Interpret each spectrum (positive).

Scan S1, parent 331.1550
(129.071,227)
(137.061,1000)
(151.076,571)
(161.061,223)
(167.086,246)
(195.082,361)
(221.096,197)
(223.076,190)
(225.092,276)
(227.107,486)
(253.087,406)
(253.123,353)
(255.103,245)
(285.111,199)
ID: Ion formula C19H23O5+; adduct and structure open. tR 217 s.
Peaks:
255.103 C16H15O3+
253.123 C17H17O2+
253.087 C16H13O3+
227.107 C15H15O2+
225.092 C15H13O2+
195.082 C14H11O+
167.086 C13H11+
161.061 C10H9O2+
151.076 C9H11O2+
137.061 C8H9O2+
129.071 C10H9+

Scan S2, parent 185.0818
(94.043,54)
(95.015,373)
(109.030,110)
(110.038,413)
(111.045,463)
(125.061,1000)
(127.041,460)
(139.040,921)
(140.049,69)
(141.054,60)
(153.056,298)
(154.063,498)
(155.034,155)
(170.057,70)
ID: C9H13O4+; most likely C9H12O4 as [M+H]+. No structure assigned. tR 179 s.
Peaks:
154.063 C8H10O3+•
153.056 C8H9O3+
139.040 C7H7O3+
127.041 C6H7O3+
125.061 C7H9O2+
111.045 C6H7O2+
110.038 C6H6O2+•
109.030 C6H5O2+
95.015 C5H3O2+
Possible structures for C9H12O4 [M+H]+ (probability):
3,4,5-Trimethoxyphenol, COc1cc(O)cc(OC)c1OC: 0.38
2,4,5-trimethoxyphenol, COc1cc(OC)c(OC)cc1O: 0.06
2,3,5-trimethoxyphenol, COc1cc(O)c(OC)c(OC)c1: 0.06
none of these: 0.50

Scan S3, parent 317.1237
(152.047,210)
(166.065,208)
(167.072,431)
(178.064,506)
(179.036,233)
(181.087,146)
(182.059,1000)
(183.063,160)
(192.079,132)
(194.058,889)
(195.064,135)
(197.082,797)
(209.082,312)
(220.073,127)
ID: C14H21O8+; most likely C14H20O8 as [M+H]+. No structure assigned. tR 178 s.
Peaks:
209.082 C11H13O4+
197.082 C10H13O4+
194.058 C10H10O4+•
192.079 C11H12O3+•
182.059 C9H10O4+•
181.087 C10H13O3+
178.064 C10H10O3+•
167.072 C9H11O3+
166.065 C9H10O3+•
152.047 C8H8O3+•

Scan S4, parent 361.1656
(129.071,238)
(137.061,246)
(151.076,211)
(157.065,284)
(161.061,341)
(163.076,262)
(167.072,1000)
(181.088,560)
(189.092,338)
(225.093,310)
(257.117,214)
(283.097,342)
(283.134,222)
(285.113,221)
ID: Ion formula C20H25O6+; adduct and structure open. tR 231 s.
Peaks:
285.113 C17H17O4+
283.134 C18H19O3+
283.097 C17H15O4+
257.117 C16H17O3+
225.093 C15H13O2+
189.092 C12H13O2+
181.088 C10H13O3+
167.072 C9H11O3+
163.076 C10H11O2+
161.061 C10H9O2+
157.065 C11H9O+
151.076 C9H11O2+
137.061 C8H9O2+
129.071 C10H9+

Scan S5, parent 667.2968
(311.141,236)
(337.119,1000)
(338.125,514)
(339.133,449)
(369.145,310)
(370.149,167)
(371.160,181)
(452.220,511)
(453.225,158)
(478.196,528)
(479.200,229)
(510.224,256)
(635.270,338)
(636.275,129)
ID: C34H43N4O10+; most likely C34H42N4O10 as [M+H]+. No structure assigned. tR 246 s.
Peaks:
478.196 C23H30N2O9+•
452.220 C25H30N3O5+
338.125 C16H20NO7+
311.141 C18H19N2O3+
Possible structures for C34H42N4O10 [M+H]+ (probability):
COC(=O)C1C(=O)c2c([nH]c(CC3NC(=O)C(C)=C3CCO)c2C)C1c1[nH]c(CC2NC(=O)C(C(O)CO)=C2C)c(C)c1CCC(=O)O (in silico): 0.16
none of these: 0.84

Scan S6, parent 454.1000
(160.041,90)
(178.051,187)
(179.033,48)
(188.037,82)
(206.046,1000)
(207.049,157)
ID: C19H20NO12+; most likely C19H19NO12 as [M+H]+. No structure assigned. tR 172 s.
Peaks:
206.046 C10H8NO4+
178.051 C9H8NO3+
160.041 C9H6NO2+

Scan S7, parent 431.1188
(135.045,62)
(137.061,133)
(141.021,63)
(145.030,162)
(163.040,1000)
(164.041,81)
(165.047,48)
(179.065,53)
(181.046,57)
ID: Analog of 6-(3-benzoyloxy-2-hydroxypropoxy)-3,4,5-trihydroxyoxane-2-carboxylic acid (O=C(OCC(O)COC1OC(C(=O)O)C(O)C(O)C1O)c1ccccc1); mass difference +58.0055, +C2H2O2. So [M+H]+ of C18H22O12. The link is tentative. tR 173 s.
Peaks:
163.040 C9H7O3+
145.030 C9H5O2+
137.061 C8H9O2+
135.045 C8H7O2+

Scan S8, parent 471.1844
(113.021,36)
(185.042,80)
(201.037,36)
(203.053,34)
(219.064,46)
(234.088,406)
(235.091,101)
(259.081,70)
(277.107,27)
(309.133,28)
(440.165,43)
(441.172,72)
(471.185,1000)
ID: C20H32NaO11+; most likely C20H32O11 as [M+Na]+. No structure assigned. tR 202 s.
Peaks:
471.185 precursor
309.133 C14H22NaO6+
277.107 C13H18NaO5+
259.081 C9H16NaO7+
234.088 C11H15NaO4+•
219.064 C10H12NaO4+
203.053 C6H12NaO6+
201.037 C6H10NaO6+
113.021 C3H6NaO3+
Possible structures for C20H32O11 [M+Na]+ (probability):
COc1cc(CCCO)cc(OC)c1OC(CO)COC1OC(CO)C(O)C(O)C1O (in silico): 0.19
COc1cc(OC(CO)COC2OC(CO)C(O)C(O)C2O)c(OC)cc1CCCO: 0.13
none of these: 0.68

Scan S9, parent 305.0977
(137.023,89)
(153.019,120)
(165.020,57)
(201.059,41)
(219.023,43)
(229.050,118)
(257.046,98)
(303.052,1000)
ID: Unknown. tR 227 s.

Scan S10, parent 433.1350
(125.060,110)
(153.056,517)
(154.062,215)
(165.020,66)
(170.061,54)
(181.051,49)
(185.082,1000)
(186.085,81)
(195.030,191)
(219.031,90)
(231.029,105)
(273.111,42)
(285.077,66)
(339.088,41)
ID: C18H25O12+; most likely C18H24O12 as [M+H]+. No structure assigned. tR 215 s.
Peaks:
285.077 C16H13O5+
231.029 C12H7O5+
219.031 C11H7O5+
195.030 C9H7O5+
185.082 C9H13O4+
181.051 C9H9O4+
165.020 C8H5O4+
153.056 C8H9O3+
125.060 C7H9O2+
Possible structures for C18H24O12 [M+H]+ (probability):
COc1cc(OC2OC(COC(=O)CC(=O)O)C(O)C(O)C2O)cc(OC)c1OC (in silico): 0.23
none of these: 0.77

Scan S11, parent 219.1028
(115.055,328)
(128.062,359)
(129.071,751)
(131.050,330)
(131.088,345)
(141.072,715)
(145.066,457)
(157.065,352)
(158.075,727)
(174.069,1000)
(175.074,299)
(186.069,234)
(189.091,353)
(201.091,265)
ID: Ion formula C13H15O3+; adduct and structure open. tR 203 s.
Peaks:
189.091 C12H13O2+
186.069 C12H10O2+•
174.069 C11H10O2+•
158.075 C11H10O+•
157.065 C11H9O+
145.066 C10H9O+
141.072 C11H9+
131.050 C9H7O+
129.071 C10H9+
128.062 C10H8+•
115.055 C9H7+

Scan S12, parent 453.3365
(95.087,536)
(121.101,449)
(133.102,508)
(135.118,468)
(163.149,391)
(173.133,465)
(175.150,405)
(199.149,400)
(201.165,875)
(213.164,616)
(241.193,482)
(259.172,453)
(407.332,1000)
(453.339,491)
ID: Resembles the [M+H-H2O]+ spectrum of Maslinic acid (CC1(C)CCC2(C(=O)O)CCC3(C)C(=CCC4C5(C)CC(O)C(O)C(C)(C)C5CCC43C)C2C1, m/z 455.3520); the precursor differs by -H2. Ion formula C30H45O3+. The link is tentative. tR 389 s.
Peaks:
453.339 precursor
407.332 C29H43O+
259.172 C17H23O2+
213.164 C16H21+
201.165 C15H21+
199.149 C15H19+
175.150 C13H19+
173.133 C13H17+
163.149 C12H19+
135.118 C10H15+
133.102 C10H13+
121.101 C9H13+
95.087 C7H11+

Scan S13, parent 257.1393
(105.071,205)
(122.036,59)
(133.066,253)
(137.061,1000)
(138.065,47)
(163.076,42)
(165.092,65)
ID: C13H21O5+; most likely C13H20O5 as [M+H]+. No structure assigned. tR 184 s.
Peaks:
165.092 C10H13O2+
163.076 C10H11O2+
137.061 C8H9O2+
133.066 C9H9O+
105.071 C8H9+
Possible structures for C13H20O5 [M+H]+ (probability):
2-[4-(3-Hydroxypropyl)-2-methoxyphenoxy]-1,3-propanediol, COc1cc(CCCO)ccc1OC(CO)CO: 0.50
none of these: 0.50

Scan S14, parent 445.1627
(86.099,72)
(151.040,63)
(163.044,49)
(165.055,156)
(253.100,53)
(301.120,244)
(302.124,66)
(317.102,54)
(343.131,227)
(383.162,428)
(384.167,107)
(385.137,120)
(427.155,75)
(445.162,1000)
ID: C17H30N2NaO8S+; most likely C17H30N2O8S as [M+Na]+. No structure assigned. This ion alone may not settle the call. tR 196 s.
Peaks:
445.162 precursor
427.155 C17H28N2NaO7S+
383.162 C16H28N2NaO5S+
253.100 C10H18N2NaO2S+
163.044 C6H11O3S+
151.040 C8H7O3+

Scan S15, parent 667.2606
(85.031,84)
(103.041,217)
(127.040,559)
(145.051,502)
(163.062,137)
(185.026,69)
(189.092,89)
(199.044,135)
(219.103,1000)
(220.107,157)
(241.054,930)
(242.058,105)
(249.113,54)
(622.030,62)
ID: C32H43O15+; most likely C32H42O15 as [M+H]+. No structure assigned. tR 225 s.
Peaks:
249.113 C14H17O4+
219.103 C13H15O3+
189.092 C12H13O2+
163.062 C6H11O5+
145.051 C6H9O4+
127.040 C6H7O3+
103.041 C4H7O3+
Possible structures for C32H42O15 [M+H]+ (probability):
COc1cc(C2c3cc(O)c(OC)cc3CC(CO)C2COC2OC(COC(=O)CC(C)(O)CC(=O)O)C(O)C(O)C2O)ccc1O (in silico): 0.14
COc1cc(C2OCC(Cc3ccc(OC4OC(COC(=O)CC(C)(O)CC(=O)O)C(O)C(O)C4O)c(OC)c3)C2CO)ccc1O (in silico): 0.04
none of these: 0.82

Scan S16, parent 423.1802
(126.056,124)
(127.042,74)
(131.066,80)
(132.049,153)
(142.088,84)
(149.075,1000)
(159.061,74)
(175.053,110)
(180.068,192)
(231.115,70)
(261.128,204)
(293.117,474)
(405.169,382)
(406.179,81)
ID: C17H31N2O8S+; most likely C17H30N2O8S as [M+H]+. No structure assigned. tR 196 s.
Peaks:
405.169 C17H29N2O7S+
261.128 C11H21N2O3S+
231.115 C13H15N2O2+
180.068 C9H10NO3+
175.053 C9H7N2O2+
149.075 C5H13N2OS+
142.088 C7H12NO2+
132.049 C5H10NOS+
131.066 C5H11N2S+
126.056 C6H8NO2+
Possible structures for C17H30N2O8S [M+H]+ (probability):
CC(C)(CO)C(O)C(=O)NCCC(=O)NCCSC(=O)CC(O)CCC(=O)O: 0.11
CC(O)(CC(=O)O)CC(=O)SCCNC(=O)CCNC(=O)C(O)C(C)(C)CO (in silico): 0.05
none of these: 0.84

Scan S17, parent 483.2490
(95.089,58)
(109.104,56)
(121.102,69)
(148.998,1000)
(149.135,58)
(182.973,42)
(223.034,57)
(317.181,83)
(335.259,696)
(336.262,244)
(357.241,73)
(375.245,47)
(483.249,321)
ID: C23H41NaO7P+; most likely C23H41O7P as [M+Na]+. No structure assigned. tR 421 s.
Peaks:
483.249 precursor
149.135 C11H17+
148.998 C2H7NaO4P+
121.102 C9H13+
Possible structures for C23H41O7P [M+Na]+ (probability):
CCC=CCC=CCC=CCCCCCCCC(=O)OCC(O)COP(=O)(O)OCC: 0.43
CCC=CCC=CCC=CCCCCCCCC(=O)OC(CO)COP(=O)(O)OCC (in silico): 0.03
none of these: 0.54

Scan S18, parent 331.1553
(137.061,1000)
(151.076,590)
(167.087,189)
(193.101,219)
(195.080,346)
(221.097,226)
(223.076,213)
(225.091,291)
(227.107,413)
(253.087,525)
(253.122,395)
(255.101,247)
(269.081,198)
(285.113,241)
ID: Ion formula C19H23O5+; adduct and structure open. tR 263 s.
Peaks:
285.113 C17H17O4+
269.081 C16H13O4+
253.122 C17H17O2+
253.087 C16H13O3+
227.107 C15H15O2+
225.091 C15H13O2+
221.097 C16H13O+
167.087 C13H11+
151.076 C9H11O2+
137.061 C8H9O2+

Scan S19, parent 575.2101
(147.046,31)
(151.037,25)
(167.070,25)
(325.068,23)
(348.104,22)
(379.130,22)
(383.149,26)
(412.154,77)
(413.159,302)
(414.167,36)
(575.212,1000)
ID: C27H36NaO12+; most likely C27H36O12 as [M+Na]+. No structure assigned. tR 232 s.
Peaks:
575.212 precursor
414.167 C21H27NaO7+•
413.159 C21H26NaO7+
412.154 C21H25NaO7+•
383.149 C20H24NaO6+
167.070 C7H12NaO3+
151.037 C6H8NaO3+
147.046 C9H7O2+

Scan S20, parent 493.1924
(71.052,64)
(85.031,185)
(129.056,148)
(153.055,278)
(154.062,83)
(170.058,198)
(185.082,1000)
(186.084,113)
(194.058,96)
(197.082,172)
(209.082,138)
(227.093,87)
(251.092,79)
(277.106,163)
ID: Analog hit: 2-[(3,4,5-trihydroxyoxan-2-yl)oxymethyl]-6-(3,4,5-trimethoxyphenoxy)oxane-3,4,5-triol | COc1cc(OC2OC(COC3OCC(O)C(O)C3O)C(O)C(O)C2O)cc(OC)c1OC | [M+H]+ | delta +14.0157 | +CH2. Formula C21H32O13, [M+H]+. Probably one more CH2 (methylated form or homolog); the site is not known. The scaffold is a hypothesis. tR 186 s.
Peaks:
251.092 C13H15O5+
227.093 C11H15O5+
209.082 C11H13O4+
197.082 C10H13O4+
185.082 C9H13O4+
170.058 C8H10O4+•
153.055 C8H9O3+
129.056 C6H9O3+

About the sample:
Source given for the study: food metagenome
Mass spectrometer: maXis
Setting: solid material, frozen
Extract: ethanol-water (19:1)
Food category: food_source_plant
Material: Persimmon_raw
Method: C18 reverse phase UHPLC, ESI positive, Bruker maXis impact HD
Dataset: GFOP - Food - Beverage - Data set 1
Accession: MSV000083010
